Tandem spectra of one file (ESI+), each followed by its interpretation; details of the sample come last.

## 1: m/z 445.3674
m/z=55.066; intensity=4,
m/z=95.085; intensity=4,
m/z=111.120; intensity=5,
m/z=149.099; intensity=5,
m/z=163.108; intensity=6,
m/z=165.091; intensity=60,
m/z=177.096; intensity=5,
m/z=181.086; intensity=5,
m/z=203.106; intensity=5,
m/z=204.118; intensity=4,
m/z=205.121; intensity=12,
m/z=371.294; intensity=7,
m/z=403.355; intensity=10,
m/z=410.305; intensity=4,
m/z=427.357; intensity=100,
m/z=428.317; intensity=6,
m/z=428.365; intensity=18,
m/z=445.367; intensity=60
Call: Composition C29H49O3+; not identified further. Class: Prenol lipids. Confidence 1.00. RT 210 s.
Possible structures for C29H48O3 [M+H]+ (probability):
  Cc1c(C)c2c(c(C)c1O)CCC(C)(CCCC(C)CCCC(C)CCCC(C)C=O)O2 (in silico) 0.09
  CC(C)=CCCC(C)CCCC(C)CCCC(C)(O)CCC1=C(C)C(=O)C(C)=C(C)C1=O 0.03
  something else 0.88

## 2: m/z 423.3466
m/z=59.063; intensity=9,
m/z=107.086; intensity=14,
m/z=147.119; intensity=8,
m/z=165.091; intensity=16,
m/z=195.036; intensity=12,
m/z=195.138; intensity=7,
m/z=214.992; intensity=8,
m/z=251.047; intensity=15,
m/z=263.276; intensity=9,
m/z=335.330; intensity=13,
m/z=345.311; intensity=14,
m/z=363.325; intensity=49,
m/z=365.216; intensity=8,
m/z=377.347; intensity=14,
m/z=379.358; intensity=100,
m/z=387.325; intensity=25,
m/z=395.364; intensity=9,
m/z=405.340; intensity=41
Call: Composition C26H47O4+; not identified further. Confidence 0.96. RT 225 s.

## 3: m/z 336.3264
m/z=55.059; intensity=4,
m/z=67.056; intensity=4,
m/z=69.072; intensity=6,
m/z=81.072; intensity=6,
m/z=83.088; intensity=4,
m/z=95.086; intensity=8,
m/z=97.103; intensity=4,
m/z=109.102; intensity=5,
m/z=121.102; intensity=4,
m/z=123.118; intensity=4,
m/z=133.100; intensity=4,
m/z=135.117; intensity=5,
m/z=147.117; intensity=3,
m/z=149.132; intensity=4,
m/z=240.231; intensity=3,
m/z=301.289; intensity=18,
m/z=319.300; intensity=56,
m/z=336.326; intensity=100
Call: Composition C22H42NO+; not identified further. Confidence 0.99. RT 227 s.

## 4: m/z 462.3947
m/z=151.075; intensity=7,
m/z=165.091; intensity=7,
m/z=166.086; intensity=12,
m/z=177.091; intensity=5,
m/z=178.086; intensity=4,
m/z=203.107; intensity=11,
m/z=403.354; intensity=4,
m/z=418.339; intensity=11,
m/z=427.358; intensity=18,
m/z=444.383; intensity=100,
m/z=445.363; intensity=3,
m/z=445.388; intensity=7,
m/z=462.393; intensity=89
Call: Tentative composition C29H52NO3+. Confidence 0.67. RT 233 s.

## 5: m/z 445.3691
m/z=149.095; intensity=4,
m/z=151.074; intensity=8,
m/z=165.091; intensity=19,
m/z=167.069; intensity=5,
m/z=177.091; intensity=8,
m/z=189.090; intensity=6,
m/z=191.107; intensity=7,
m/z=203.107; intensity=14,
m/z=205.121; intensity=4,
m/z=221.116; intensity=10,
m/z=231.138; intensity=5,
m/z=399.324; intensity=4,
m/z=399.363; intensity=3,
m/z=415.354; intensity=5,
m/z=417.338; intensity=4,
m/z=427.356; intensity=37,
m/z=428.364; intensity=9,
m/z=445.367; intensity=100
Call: Assigned ions: 427.356 C29H47O2+, 165.091 C10H13O2+. Composition C29H49O3+; not identified further. Confidence 1.00. RT 278 s.

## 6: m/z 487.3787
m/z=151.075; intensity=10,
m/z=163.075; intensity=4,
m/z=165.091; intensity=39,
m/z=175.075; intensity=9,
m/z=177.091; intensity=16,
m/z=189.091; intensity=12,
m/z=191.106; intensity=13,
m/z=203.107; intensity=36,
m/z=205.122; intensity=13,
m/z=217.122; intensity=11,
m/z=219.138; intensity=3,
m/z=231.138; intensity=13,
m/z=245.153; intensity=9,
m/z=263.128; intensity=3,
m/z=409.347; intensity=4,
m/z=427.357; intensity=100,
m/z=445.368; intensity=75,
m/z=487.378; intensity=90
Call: Fragment formulas: 445.368 C29H49O3+, 427.357 C29H47O2+, 231.138 C15H19O2+, 203.107 C13H15O2+, 177.091 C11H13O2+, 165.091 C10H13O2+. Composition C31H51O4+; not identified further. Confidence 1.00. RT 281 s.

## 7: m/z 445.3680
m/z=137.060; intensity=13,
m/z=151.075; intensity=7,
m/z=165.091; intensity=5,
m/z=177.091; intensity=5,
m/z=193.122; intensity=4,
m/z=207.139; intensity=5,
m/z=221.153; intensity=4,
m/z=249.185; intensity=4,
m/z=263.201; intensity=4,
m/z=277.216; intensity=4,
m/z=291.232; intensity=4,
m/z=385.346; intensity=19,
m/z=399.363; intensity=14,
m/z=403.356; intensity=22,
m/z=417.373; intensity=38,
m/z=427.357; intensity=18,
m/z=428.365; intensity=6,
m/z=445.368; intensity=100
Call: Fragment formulas: 427.357 C29H47O2+, 417.373 C28H49O2+, 403.356 C27H47O2+, 399.363 C28H47O+, 385.346 C27H45O+, 137.060 C8H9O2+. Composition C29H49O3+; not identified further. Confidence 0.97. RT 291 s.

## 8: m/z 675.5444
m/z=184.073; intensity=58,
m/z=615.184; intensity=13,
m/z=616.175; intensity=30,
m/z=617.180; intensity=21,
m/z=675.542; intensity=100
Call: [M+H]+ of SM 32:1;O2, C37H75N2O6P (rule-based lipid annotation). Sum composition; the individual chains are not resolved. RT 294 s.

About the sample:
Source: Homo sapiens
Sample metadata: material: white subcutaneous adipose tissue; method: QTOF positive mode
Project: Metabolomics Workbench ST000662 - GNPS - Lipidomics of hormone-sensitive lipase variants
Tags: Metabolomics Workbench, ST000662, MS analysis
MassIVE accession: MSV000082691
